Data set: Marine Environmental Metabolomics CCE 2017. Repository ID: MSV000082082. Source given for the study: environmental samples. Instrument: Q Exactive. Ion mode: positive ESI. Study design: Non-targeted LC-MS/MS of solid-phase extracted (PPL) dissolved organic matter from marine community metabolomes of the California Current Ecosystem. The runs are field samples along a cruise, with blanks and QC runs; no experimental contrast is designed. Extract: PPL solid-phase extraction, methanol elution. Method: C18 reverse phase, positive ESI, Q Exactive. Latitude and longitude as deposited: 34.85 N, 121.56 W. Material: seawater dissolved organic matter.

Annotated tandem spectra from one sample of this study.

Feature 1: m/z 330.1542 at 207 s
strong (>30%): 93.070 [C7H9+] 100.039 [C4H6NO2+] 121.101 [C9H13+] 146.045 [C5H8NO4+ loss of C10H16O3] 164.055 [C5H10NO5+ loss of C10H14O2]
medium (5-30%): 75.044 [C3H7O2+] 86.097 [C5H12N+] 91.055 [C7H7+] 111.081 [C7H11O+] 118.050 [C4H8NO3+] 149.096 [C10H13O+ loss of C5H11NO6] 185.165 203.107 [C13H15O2+ loss of C2H9NO5] 231.102 [C14H15O3+ loss of CH9NO4] 249.112 [C14H17O4+ loss of CH7NO3] 277.106 [C15H17O5+ loss of 2 H2O + NH3] 295.081 295.117 [C15H19O6+ loss of H2O + NH3] 313.126
weak (<5%): 82.029 [C4H4NO+] 177.091 [C11H13O2+ loss of C4H11NO5] 267.122 [C14H19O5+ loss of CH5NO2]
-> Ion formula C15H24NO7+; adduct and structure open.

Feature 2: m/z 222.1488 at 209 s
strong (>30%): 222.149 [C13H20NO2+ precursor]
medium (5-30%): 99.044 [C5H7O2+ loss of C8H13N] 106.065 [C7H8N+ loss of C6H12O2] 108.081 [C7H10N+ loss of C6H10O2] 122.097 [C8H12N+ loss of C5H8O2] 150.091 [C9H12NO+ loss of C4H8O] 176.107 [C11H14NO+ loss of C2H6O] 179.107 [C11H15O2+ loss of C2H5N] 194.154 [C12H20NO+ loss of CO] 204.138 [C13H18NO+ loss of H2O]
weak (<5%): 79.054 [C6H7+ loss of C7H13NO2] 80.050 [C5H6N+ loss of C8H14O2] 81.070 [C6H9+ loss of C7H11NO2] 91.054 [C7H7+ loss of C6H13NO2] 93.070 [C7H9+ loss of C6H11NO2] 97.029 [C5H5O2+ loss of C8H15N] 105.070 [C8H9+ loss of C5H11NO2] 107.049 [C7H7O+ loss of C6H13NO] 107.085 [C8H11+ loss of C5H9NO2] 108.044 [C6H6NO+ loss of C7H14O] 110.097 [C7H12N+ loss of C6H8O2] 124.112 [C8H14N+ loss of C5H6O2] 132.081 [C9H10N+ loss of C4H10O2] 133.065 [C9H9O+ loss of C4H11NO] 137.096 [C9H13O+ loss of C4H7NO] 151.112 [C10H15O+ loss of C3H5NO] 152.107 [C9H14NO+ loss of C4H6O] 159.117 [C12H15+ loss of CH5NO2] 176.070 176.144 [C12H18N+ loss of CH2O2] 177.128 [C12H17O+ loss of CH3NO] 194.117 [C11H16NO2+ loss of C2H4] 204.066 204.101 205.122 [C13H17O2+ loss of NH3]
-> Ion formula C13H20NO2+; adduct and structure open.

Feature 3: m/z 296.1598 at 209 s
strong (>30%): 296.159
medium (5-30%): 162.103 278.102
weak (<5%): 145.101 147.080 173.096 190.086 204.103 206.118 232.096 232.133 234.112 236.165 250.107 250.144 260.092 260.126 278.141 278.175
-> Unknown.

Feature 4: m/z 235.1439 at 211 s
strong (>30%): 203.118 [C12H15N2O+ loss of CH4O] 235.145 [C13H19N2O2+ precursor]
medium (5-30%): 175.124 [C11H15N2+ loss of C2H4O2] 217.134 [C13H17N2O+ loss of H2O]
-> C13H19N2O2+; most likely C13H18N2O2 as [M+H]+. No structure assigned.

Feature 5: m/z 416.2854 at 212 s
strong (>30%): 89.060 [C4H9O2+] 133.086 [C6H13O3+] 177.112 [C8H17O4+] 371.228 [C16H35O9+ loss of C2H7N]
medium (5-30%): 283.175 [C12H27O7+ loss of C6H15NO2] 317.102 317.138 335.112 353.122 363.106 363.145 381.115 381.156
weak (<5%): 221.139 [C10H21O5+ loss of C8H21NO4] 299.127 327.201 [C14H31O8+ loss of C4H11NO] 335.148 399.128
-> C18H42NO9+; most likely C18H38O9 as [M+NH4]+. No structure assigned.

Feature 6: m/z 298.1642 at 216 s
strong (>30%): 81.070 [C6H9+] 93.070 [C7H9+] 130.050 [C5H8NO3+ loss of C10H16O2] 148.061 [C5H10NO4+ loss of C10H14O]
medium (5-30%): 84.045 [C4H6NO+] 91.054 [C7H7+] 95.049 [C6H7O+] 102.055 [C4H8NO2+ loss of C11H16O3] 123.117 [C9H15+ loss of C6H9NO5] 133.101 [C10H13+ loss of C5H11NO5] 280.118 298.165 [C15H24NO5+ precursor]
weak (<5%): 105.070 [C8H9+ loss of C7H15NO5] 123.081 [C8H11O+ loss of C7H13NO4] 281.150
-> Level 3: related to the [M+H]+ ion of a known compound, CC(=CCNC(CCC(=O)O)C(=O)O)CCC=C(C)C(=O)O, with -O (-15.9949 Da). (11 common, 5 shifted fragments) Formula C15H23NO5, [M+H]+. Most simply one oxygen fewer (a deoxy form), position undetermined. The scaffold is a hypothesis.

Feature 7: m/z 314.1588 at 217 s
strong (>30%): 93.070 [C7H9+] 121.101 [C9H13+ loss of C6H11NO6] 130.050 [C5H8NO3+ loss of C10H16O3] 148.061 [C5H10NO4+ loss of C10H14O2]
medium (5-30%): 75.044 [C3H7O2+] 84.045 [C4H6NO+] 89.060 102.055 [C4H8NO2+] 103.075 111.081 [C7H11O+] 149.096 [C10H13O+ loss of C5H11NO5] 250.109 278.104 296.112
weak (<5%): 91.054 [C7H7+] 268.120 297.190
-> [M+H]+ of C15H23NO6; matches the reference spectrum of CC(=CCNC(CCC(=O)O)C(=O)O)CCC=C(C)C(=O)O.

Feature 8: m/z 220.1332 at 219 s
strong (>30%): 160.112 [C11H14N+ loss of C2H4O2] 220.133 [C13H18NO2+ precursor]
medium (5-30%): 117.070 [C9H9+ loss of C4H9NO2]
weak (<5%): 143.085 [C11H11+ loss of C2H7NO2]
-> Ion formula C13H18NO2+; adduct and structure open.

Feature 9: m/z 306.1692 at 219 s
strong (>30%): 306.169 [C17H24NO4+ precursor]
medium (5-30%): 96.081 [C6H10N+] 228.138 [C15H18NO+ loss of C2H6O3] 256.133 [C16H18NO2+ loss of CH6O2] 274.144 [C16H20NO3+ loss of CH4O] 288.159 [C17H22NO3+ loss of H2O]
weak (<5%): 119.086 [C9H11+ loss of C8H13NO4] 143.085 [C11H11+ loss of C6H13NO4] 173.060 [C11H9O2+ loss of C6H15NO2] 177.091 [C11H13O2+ loss of C6H11NO2] 191.070 [C11H11O3+ loss of C6H13NO] 205.086 [C12H13O3+ loss of C5H11NO] 214.086 238.122 [C16H16NO+ loss of CH8O3] 246.113 [C14H16NO3+ loss of C3H8O] 253.107 260.129 [C15H18NO3+ loss of C2H6O] 260.165 [C16H22NO2+ loss of CH2O2] 270.148 [C17H20NO2+ loss of 2 H2O] 271.117 274.034 288.088 288.125 288.195
-> C17H24NO4+; most likely C17H23NO4 as [M+H]+. No structure assigned.

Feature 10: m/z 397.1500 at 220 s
strong (>30%): 157.102 [C12H13+] 159.081 [C11H11O+] 173.096 [C12H13O+] 185.096 [C13H13O+] 187.112 [C13H15O+] 199.112 [C14H15O+ loss of C5H10O8] 201.091 [C13H13O2+ loss of C6H12O7] 213.091 [C14H13O2+ loss of C5H12O7] 215.106 [C14H15O2+ loss of C5H10O7] 217.086 [C13H13O3+ loss of C6H12O6] 217.122 [C14H17O2+ loss of C5H8O7] 227.108 [C15H15O2+ loss of C4H10O7] 229.123 [C15H17O2+ loss of C4H8O7] 231.102 [C14H15O3+ loss of C5H10O6] 241.123 [C16H17O2+ loss of C3H8O7] 243.102 [C15H15O3+ loss of C4H10O6] 245.081 [C14H13O4+ loss of C5H12O5] 245.117 [C15H17O3+ loss of C4H8O6] 255.101 [C16H15O3+ loss of C3H10O6] 259.096 [C15H15O4+ loss of C4H10O5] 269.118 [C17H17O3+ loss of C2H8O6] 273.112 [C16H17O4+ loss of C3H8O5] 287.092 [C16H15O5+ loss of C3H10O4] 287.127 [C17H19O4+ loss of C2H6O5] 297.112 [C18H17O4+ loss of CH8O5] 301.107 [C17H17O5+ loss of C2H8O4] 315.123 [C18H19O5+ loss of CH6O4] 319.117 [C17H19O6+ loss of C2H6O3] 333.097 [C17H17O7+ loss of C2H8O2] 333.134 [C18H21O6+ loss of CH2O2 + H2O] 343.119 [C19H19O6+ loss of 3 H2O] 351.147 361.092 361.130 [C19H21O7+ loss of 2 H2O] 379.143 397.150 [C19H25O9+ precursor]
-> C19H25O9+; most likely C19H24O9 as [M+H]+. No structure assigned.

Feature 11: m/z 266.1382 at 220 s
strong (>30%): 80.050 [C5H6N+ loss of C9H14O4] 220.133 [C13H18NO2+ loss of CH2O2] 266.139 [C14H20NO4+ precursor]
medium (5-30%): 94.065 [C6H8N+ loss of C8H12O4] 95.086 [C7H11+ loss of C7H9NO4] 114.055 [C5H8NO2+ loss of C9H12O2] 119.086 [C9H11+ loss of C5H9NO4] 126.055 [C6H8NO2+ loss of C8H12O2] 131.086 [C10H11+ loss of C4H9NO4] 133.101 [C10H13+ loss of C4H7NO4] 145.101 [C11H13+ loss of C3H7NO4] 146.096 [C10H12N+ loss of C4H8O4] 152.071 [C8H10NO2+ loss of C6H10O2] 163.076 [C10H11O2+ loss of C4H9NO2] 174.091 [C11H12NO+ loss of C3H8O3] 174.128 [C12H16N+ loss of C2H4O4] 177.091 [C11H13O2+ loss of C3H7NO2] 191.107 [C12H15O2+ loss of C2H5NO2] 192.101 [C11H14NO2+ loss of C3H6O2] 202.123 [C13H16NO+ loss of CH2O2 + H2O] 220.099 230.117 [C14H16NO2+ loss of 2 H2O] 248.091 248.128 [C14H18NO3+ loss of H2O]
weak (<5%): 105.070 [C8H9+ loss of C6H11NO4] 123.080 [C8H11O+ loss of C6H9NO3] 157.101 [C12H13+ loss of C2H7NO4] 159.117 [C12H15+ loss of C2H5NO4] 160.112 [C11H14N+ loss of C3H6O4] 173.097 [C12H13O+ loss of C2H7NO3] 175.112 [C12H15O+ loss of C2H5NO3] 188.107 [C12H14NO+ loss of C2H6O3] 202.087 [C12H12NO2+ loss of C2H8O2] 203.107 [C13H15O2+ loss of CH5NO2] 204.103 [C12H14NO2+ loss of C2H6O2] 248.165
-> Ion formula C14H20NO4+; adduct and structure open.

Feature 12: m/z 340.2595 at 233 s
strong (>30%): 100.112 [C6H14N+] 213.196 [C12H25N2O+ loss of C6H9NO2] 322.249 [C18H32N3O2+ loss of H2O] 340.260 [C18H34N3O3+ precursor]
medium (5-30%): 114.091 [C6H12NO+] 196.170 [C12H22NO+ loss of C6H12N2O2] 209.165 [C12H21N2O+ loss of C6H13NO2] 226.192 [C12H24N3O+ loss of C6H10O2]
weak (<5%): 126.091 [C7H12NO+] 180.138 [C11H18NO+ loss of C7H16N2O2] 210.149 [C12H20NO2+ loss of C6H14N2O] 223.145 [C12H19N2O2+ loss of C6H15NO] 322.130
-> C18H34N3O3+; most likely C18H33N3O3 as [M+H]+. No structure assigned. Likely class: Lactams.
Structure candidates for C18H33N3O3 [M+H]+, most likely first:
O=C1CCCCCNC(=O)CCCCC(=O)NCCCCCCN1 (in silico) 0.17
O=C1CCCCCNC(=O)CCCCCNC(=O)CCCCCN1 0.12
other 0.71

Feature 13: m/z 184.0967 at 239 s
strong (>30%): 124.076 [C7H10NO+ loss of C2H4O2] 184.097 [C9H14NO3+ precursor]
medium (5-30%): 138.091 [C8H12NO+ loss of CH2O2] 166.086 [C9H12NO2+ loss of H2O]
weak (<5%): 110.060 [C6H8NO+ loss of C3H6O2]
-> C9H14NO3+; most likely C9H13NO3 as [M+H]+. No structure assigned.
Structure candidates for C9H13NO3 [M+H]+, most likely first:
CC1(C)OC(=O)C2C(=O)NCCC21 0.07
O=C(O)CC12CCCN1C(=O)CC2 (in silico) 0.04
other 0.89

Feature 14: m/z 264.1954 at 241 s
strong (>30%): 264.196 [C16H26NO2+ precursor]
medium (5-30%): 98.096 [C6H12N+ loss of C10H14O2] 107.086 [C8H11+ loss of C8H15NO2] 121.101 [C9H13+ loss of C7H13NO2] 124.112 [C8H14N+ loss of C8H12O2]
weak (<5%): 105.070 [C8H9+ loss of C8H17NO2] 123.117 [C9H15+ loss of C7H11NO2] 149.096 [C10H13O+ loss of C6H13NO] 167.107 [C10H15O2+ loss of C6H11N] 204.103 218.119 220.206 [C15H26N+ loss of CO2] 232.143 246.077 246.111 246.149 246.186 [C16H24NO+ loss of H2O]
-> Ion formula C16H26NO2+; adduct and structure open.

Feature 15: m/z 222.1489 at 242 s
strong (>30%): 91.054 [C7H7+ loss of C6H13NO2] 169.101 [C13H13+ loss of 2 H2O + NH3] 187.112 [C13H15O+ loss of H2O + NH3] 222.149 [C13H20NO2+ precursor]
medium (5-30%): 141.070 [C11H9+ loss of C2H11NO2] 143.086 [C11H11+ loss of C2H9NO2] 204.102
-> Ion formula C13H20NO2+; adduct and structure open.

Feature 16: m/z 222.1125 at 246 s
strong (>30%): 194.118 [C11H16NO2+ loss of CO] 222.113 [C12H16NO3+ precursor]
medium (5-30%): 176.107 [C11H14NO+ loss of CH2O2]
weak (<5%): 148.075 [C9H10NO+ loss of C3H6O2] 148.112 [C10H14N+ loss of C2H2O3] 177.091 [C11H13O2+ loss of CH3NO] 204.102 [C12H14NO2+ loss of H2O] 204.138 205.086 [C12H13O3+ loss of NH3]
-> Ion formula C12H16NO3+; adduct and structure open.

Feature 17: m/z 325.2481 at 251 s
strong (>30%): 114.091 [C6H12NO+] 131.118 [C6H15N2O+ loss of C12H18O2] 325.250 [C18H33N2O3+ precursor]
medium (5-30%): 81.070 [C6H9+] 85.065 [C5H9O+] 109.065 [C7H9O+] 127.075 [C7H11O2+ loss of C11H22N2O] 145.102 [C11H13+ loss of C7H20N2O3] 173.097 [C12H13O+ loss of C6H20N2O2] 187.112 191.106 199.181 [C11H23N2O+ loss of C7H10O2] 201.091 215.107 219.101 233.117 243.102 257.186 [C13H25N2O3+ loss of C5H8] 261.114 279.122 289.108 307.120
weak (<5%): 143.118 [C7H15N2O+ loss of C11H18O2] 159.080 [C11H11O+ loss of C7H22N2O2] 175.111 [C12H15O+ loss of C6H18N2O2] 177.091 [C11H13O2+ loss of C7H20N2O] 205.122 217.121 261.149 289.144 307.156
-> Ion formula C18H33N2O3+; adduct and structure open.

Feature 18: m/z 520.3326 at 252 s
strong (>30%): 89.060 [C4H9O2+] 133.086 [C6H13O3+]
medium (5-30%): 87.044 [C4H7O2+] 177.112 [C8H17O4+] 503.307 [C22H47O12+ loss of NH3]
-> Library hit: undecaethylene glycol; C22H46O12; [M+NH4]+; OCCOCCOCCOCCOCCOCCOCCOCCOCCOCCOCCO.
